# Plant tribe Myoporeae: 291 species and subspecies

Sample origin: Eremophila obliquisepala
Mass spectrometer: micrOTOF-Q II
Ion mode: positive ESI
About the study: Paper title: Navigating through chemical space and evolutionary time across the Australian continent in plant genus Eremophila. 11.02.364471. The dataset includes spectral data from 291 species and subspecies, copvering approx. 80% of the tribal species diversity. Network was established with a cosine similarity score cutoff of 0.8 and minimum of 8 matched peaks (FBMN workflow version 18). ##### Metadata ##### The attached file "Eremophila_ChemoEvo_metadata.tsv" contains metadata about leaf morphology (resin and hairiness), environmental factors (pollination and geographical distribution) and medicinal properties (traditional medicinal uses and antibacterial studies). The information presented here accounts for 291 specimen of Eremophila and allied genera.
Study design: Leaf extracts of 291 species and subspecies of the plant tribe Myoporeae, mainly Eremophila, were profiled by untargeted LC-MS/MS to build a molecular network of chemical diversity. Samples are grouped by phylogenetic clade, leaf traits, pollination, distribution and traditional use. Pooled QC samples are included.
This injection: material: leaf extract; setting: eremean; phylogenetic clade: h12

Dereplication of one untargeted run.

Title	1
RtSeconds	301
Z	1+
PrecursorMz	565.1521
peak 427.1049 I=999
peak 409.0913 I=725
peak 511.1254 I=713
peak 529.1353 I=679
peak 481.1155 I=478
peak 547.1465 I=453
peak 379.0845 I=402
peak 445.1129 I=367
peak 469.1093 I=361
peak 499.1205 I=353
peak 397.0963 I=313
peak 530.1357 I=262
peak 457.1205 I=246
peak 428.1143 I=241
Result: [M+H]+ of C26H28O14: Isoschaftoside, O=c1cc(-c2ccc(O)cc2)oc2c(C3OC(CO)C(O)C(O)C3O)c(O)c(C3OCC(O)C(O)C3O)c(O)c12, or an isomer much like it. Class: Flavonoids. Confidence 0.93.
Ranked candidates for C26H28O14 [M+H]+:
0.27 Isoschaftoside, O=c1cc(-c2ccc(O)cc2)oc2c(C3OC(CO)C(O)C(O)C3O)c(O)c(C3OCC(O)C(O)C3O)c(O)c12
0.25 Schaftoside, O=c1cc(-c2ccc(O)cc2)oc2c(C3OCC(O)C(O)C3O)c(O)c(C3OC(CO)C(O)C(O)C3O)c(O)c12
0.48 not listed
Peaks:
379.0845 C14H19O12+ (loss of C12H10O2)
397.0963 C14H21O13+ (loss of C12H8O)
445.1129 C22H21O10+ (loss of C4H8O4)
469.1093 C24H21O10+ (loss of C2H8O4)
481.1155 C25H21O10+ (loss of CH8O4)
499.1205 C25H23O11+ (loss of CH6O3)
511.1254 C26H23O11+ (loss of 3 H2O)
529.1353 C26H25O12+ (loss of 2 H2O)
547.1465 C26H27O13+ (loss of H2O)

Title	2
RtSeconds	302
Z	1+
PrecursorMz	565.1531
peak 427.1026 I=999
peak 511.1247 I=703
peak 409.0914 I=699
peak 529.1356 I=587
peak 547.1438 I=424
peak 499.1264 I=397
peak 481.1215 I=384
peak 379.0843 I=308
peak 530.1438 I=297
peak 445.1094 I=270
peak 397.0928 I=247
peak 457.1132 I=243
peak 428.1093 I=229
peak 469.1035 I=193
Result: [M+H]+ of C26H28O14: Isoschaftoside, O=c1cc(-c2ccc(O)cc2)oc2c(C3OC(CO)C(O)C(O)C3O)c(O)c(C3OCC(O)C(O)C3O)c(O)c12, or an isomer much like it. Class: Flavonoids. Confidence 0.92.
Ranked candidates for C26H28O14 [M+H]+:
0.27 Isoschaftoside, O=c1cc(-c2ccc(O)cc2)oc2c(C3OC(CO)C(O)C(O)C3O)c(O)c(C3OCC(O)C(O)C3O)c(O)c12
0.25 Schaftoside, O=c1cc(-c2ccc(O)cc2)oc2c(C3OCC(O)C(O)C3O)c(O)c(C3OC(CO)C(O)C(O)C3O)c(O)c12
0.48 not listed
Peaks:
379.0843 C14H19O12+ (loss of C12H10O2)
427.1026 C22H19O9+ (loss of C4H10O5)
445.1094 C22H21O10+ (loss of C4H8O4)
457.1132 C23H21O10+ (loss of C3H8O4)
499.1264 C25H23O11+ (loss of CH6O3)
511.1247 C26H23O11+ (loss of 3 H2O)
529.1356 C26H25O12+ (loss of 2 H2O)
547.1438 C26H27O13+ (loss of H2O)

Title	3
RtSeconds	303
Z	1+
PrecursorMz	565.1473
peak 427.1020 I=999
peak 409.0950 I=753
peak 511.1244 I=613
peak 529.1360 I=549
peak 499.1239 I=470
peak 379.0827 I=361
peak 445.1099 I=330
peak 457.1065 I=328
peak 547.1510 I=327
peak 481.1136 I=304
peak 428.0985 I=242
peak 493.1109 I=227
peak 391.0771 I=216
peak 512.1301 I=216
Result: [M+H]+ of C26H28O14: Isoschaftoside, O=c1cc(-c2ccc(O)cc2)oc2c(C3OC(CO)C(O)C(O)C3O)c(O)c(C3OCC(O)C(O)C3O)c(O)c12, or an isomer much like it. Class: Flavonoids. Confidence 0.92.
Ranked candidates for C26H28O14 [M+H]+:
0.27 Isoschaftoside, O=c1cc(-c2ccc(O)cc2)oc2c(C3OC(CO)C(O)C(O)C3O)c(O)c(C3OCC(O)C(O)C3O)c(O)c12
0.25 Schaftoside, O=c1cc(-c2ccc(O)cc2)oc2c(C3OCC(O)C(O)C3O)c(O)c(C3OC(CO)C(O)C(O)C3O)c(O)c12
0.48 not listed
Peaks:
379.0827 C14H19O12+ (loss of C12H10O2)
409.0950 C15H21O13+ (loss of C11H8O)
427.1020 C22H19O9+ (loss of C4H10O5)
445.1099 C22H21O10+ (loss of C4H8O4)
481.1136 C25H21O10+ (loss of CH8O4)
493.1109 C26H21O10+ (loss of H8O4)
499.1239 C25H23O11+ (loss of CH6O3)
511.1244 C26H23O11+ (loss of 3 H2O)
529.1360 C26H25O12+ (loss of 2 H2O)

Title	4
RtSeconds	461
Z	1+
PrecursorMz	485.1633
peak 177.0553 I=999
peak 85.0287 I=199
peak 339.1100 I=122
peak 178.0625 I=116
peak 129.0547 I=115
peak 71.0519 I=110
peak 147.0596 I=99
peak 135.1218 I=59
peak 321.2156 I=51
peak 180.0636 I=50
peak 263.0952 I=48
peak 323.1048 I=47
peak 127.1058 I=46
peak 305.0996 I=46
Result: Ion formula C22H29O12+; adduct and structure open. Confidence 0.99.
Peaks:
85.0287 C4H5O2+
129.0547 C6H9O3+
177.0553 C10H9O3+
305.0996 C16H17O6+ (loss of C6H12O6)
339.1100 C16H19O8+ (loss of C6H10O4)

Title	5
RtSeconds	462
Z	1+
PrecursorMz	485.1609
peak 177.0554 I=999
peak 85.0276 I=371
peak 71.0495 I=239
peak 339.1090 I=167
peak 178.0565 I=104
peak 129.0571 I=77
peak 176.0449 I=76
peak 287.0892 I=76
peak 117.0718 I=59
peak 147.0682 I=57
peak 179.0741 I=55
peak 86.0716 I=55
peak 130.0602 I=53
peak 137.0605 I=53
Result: Ion formula C22H29O12+; adduct and structure open. Confidence 0.99.
Peaks:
71.0495 C4H7O+
85.0276 C4H5O2+
137.0605 C8H9O2+
177.0554 C10H9O3+
287.0892 C16H15O5+ (loss of C6H14O7)
339.1090 C16H19O8+ (loss of C6H10O4)

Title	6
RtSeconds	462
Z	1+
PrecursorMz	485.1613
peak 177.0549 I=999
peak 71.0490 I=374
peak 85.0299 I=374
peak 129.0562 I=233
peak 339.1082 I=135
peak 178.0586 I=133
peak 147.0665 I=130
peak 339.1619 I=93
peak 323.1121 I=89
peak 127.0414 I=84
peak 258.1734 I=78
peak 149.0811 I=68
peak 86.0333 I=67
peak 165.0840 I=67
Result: Ion formula C22H29O12+; adduct and structure open. Confidence 0.99.
Peaks:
71.0490 C4H7O+
85.0299 C4H5O2+
129.0562 C6H9O3+
147.0665 C6H11O4+
149.0811 C6H13O4+
177.0549 C10H9O3+
323.1121 C16H19O7+ (loss of C6H10O5)
339.1082 C16H19O8+ (loss of C6H10O4)

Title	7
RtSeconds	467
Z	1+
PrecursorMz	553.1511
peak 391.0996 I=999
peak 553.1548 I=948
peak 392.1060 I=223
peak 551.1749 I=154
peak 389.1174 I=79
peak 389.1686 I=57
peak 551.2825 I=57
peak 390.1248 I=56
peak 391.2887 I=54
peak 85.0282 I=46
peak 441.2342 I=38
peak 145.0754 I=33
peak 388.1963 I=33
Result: Ion formula C23H30NaO14+; adduct and structure open. Another ion of the same compound would help confirm this. Confidence 0.91.
Peaks:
85.0282 C4H5O2+
389.1174 C18H22NaO8+ (loss of C5H8O6)
391.0996 C17H20NaO9+ (loss of C6H10O5)
553.1548 C23H30NaO14+ precursor

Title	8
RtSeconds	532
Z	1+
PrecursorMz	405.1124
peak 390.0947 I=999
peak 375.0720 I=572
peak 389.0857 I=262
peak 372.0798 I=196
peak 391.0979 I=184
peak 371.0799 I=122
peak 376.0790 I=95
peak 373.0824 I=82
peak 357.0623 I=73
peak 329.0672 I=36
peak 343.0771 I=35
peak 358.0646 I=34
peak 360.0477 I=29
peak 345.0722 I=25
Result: C20H21O9+; most likely C20H20O9 as [M+H]+. No structure assigned. Confidence 0.93.
Peaks:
357.0623 C18H13O8+ (loss of C2H8O)
371.0799 C19H15O8+ (loss of CH6O)
375.0720 C18H15O9+ (loss of C2H6)
389.0857 C19H17O9+ (loss of CH4)

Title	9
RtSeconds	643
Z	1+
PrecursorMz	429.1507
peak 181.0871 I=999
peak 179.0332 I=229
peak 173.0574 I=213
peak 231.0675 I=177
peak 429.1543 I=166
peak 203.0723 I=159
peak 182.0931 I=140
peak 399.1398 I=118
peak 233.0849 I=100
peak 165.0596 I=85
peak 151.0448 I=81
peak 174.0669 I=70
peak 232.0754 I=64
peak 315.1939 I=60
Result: Ion formula C23H25O8+; adduct and structure open. Confidence 0.96.
Peaks:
179.0332 C9H7O4+
181.0871 C10H13O3+
203.0723 C12H11O3+
231.0675 C13H11O4+ (loss of C10H14O4)
399.1398 C22H23O7+ (loss of CH2O)
429.1543 C23H25O8+ precursor

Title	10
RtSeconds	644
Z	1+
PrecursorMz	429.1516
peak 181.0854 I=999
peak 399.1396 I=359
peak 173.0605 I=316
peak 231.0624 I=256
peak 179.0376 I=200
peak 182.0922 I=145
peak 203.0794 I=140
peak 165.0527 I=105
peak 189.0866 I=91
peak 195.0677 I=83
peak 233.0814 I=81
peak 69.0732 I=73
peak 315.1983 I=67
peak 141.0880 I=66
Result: Ion formula C23H25O8+; adduct and structure open. Confidence 0.96.
Peaks:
165.0527 C9H9O3+
173.0605 C11H9O2+
181.0854 C10H13O3+
231.0624 C13H11O4+ (loss of C10H14O4)
233.0814 C13H13O4+ (loss of C10H12O4)
399.1396 C22H23O7+ (loss of CH2O)

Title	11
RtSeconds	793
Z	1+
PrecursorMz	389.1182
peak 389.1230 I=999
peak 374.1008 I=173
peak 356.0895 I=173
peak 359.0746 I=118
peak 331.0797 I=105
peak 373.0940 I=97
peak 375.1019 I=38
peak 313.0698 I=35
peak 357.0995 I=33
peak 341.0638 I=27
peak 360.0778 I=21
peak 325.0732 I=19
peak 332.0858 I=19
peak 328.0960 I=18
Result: [M+H]+ of C20H20O8: Artemetin, COc1ccc(-c2oc3cc(OC)c(OC)c(O)c3c(=O)c2OC)cc1OC, or an isomer much like it. Class: Flavonoids. Confidence 0.96.
Ranked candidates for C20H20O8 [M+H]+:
0.21 Artemetin, COc1ccc(-c2oc3cc(OC)c(OC)c(O)c3c(=O)c2OC)cc1OC
0.79 not listed
Peaks:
313.0698 C17H13O6+ (loss of C3H8O2)
325.0732 C18H13O6+ (loss of C2H8O2)
331.0797 C17H15O7+ (loss of C3H6O)
341.0638 C18H13O7+ (loss of C2H8O)
357.0995 C19H17O7+ (loss of CH4O)
359.0746 C18H15O8+ (loss of C2H6)
373.0940 C19H17O8+ (loss of CH4)
389.1230 C20H21O8+ precursor

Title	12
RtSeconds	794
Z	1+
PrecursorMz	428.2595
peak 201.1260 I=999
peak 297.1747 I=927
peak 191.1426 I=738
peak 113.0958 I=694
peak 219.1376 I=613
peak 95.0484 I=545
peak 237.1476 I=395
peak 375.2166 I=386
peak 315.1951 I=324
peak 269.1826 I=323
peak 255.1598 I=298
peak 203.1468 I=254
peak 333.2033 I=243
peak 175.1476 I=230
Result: Ion formula C22H38NO7+; adduct and structure open. Class: Prenol lipids. Confidence 1.00.
Peaks:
95.0484 C6H7O+
113.0958 C7H13O+
175.1476 C13H19+
191.1426 C13H19O+
201.1260 C14H17O+
219.1376 C14H19O2+
237.1476 C14H21O3+ (loss of C8H17NO4)
255.1598 C14H23O4+ (loss of C8H15NO3)
315.1951 C20H27O3+ (loss of C2H11NO4)
333.2033 C20H29O4+ (loss of C2H9NO3)
375.2166 C22H31O5+ (loss of 2 H2O + NH3)

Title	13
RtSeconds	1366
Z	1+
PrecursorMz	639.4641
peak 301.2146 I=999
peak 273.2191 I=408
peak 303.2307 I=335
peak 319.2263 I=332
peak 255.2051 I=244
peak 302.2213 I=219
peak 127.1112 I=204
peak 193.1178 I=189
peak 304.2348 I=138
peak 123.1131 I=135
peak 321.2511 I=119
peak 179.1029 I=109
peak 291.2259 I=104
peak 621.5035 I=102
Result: Ion formula C40H63O6+; adduct and structure open. Confidence 0.93.
Peaks:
127.1112 C8H15O+
273.2191 C19H29O+
301.2146 C20H29O2+
303.2307 C20H31O2+
319.2263 C20H31O3+
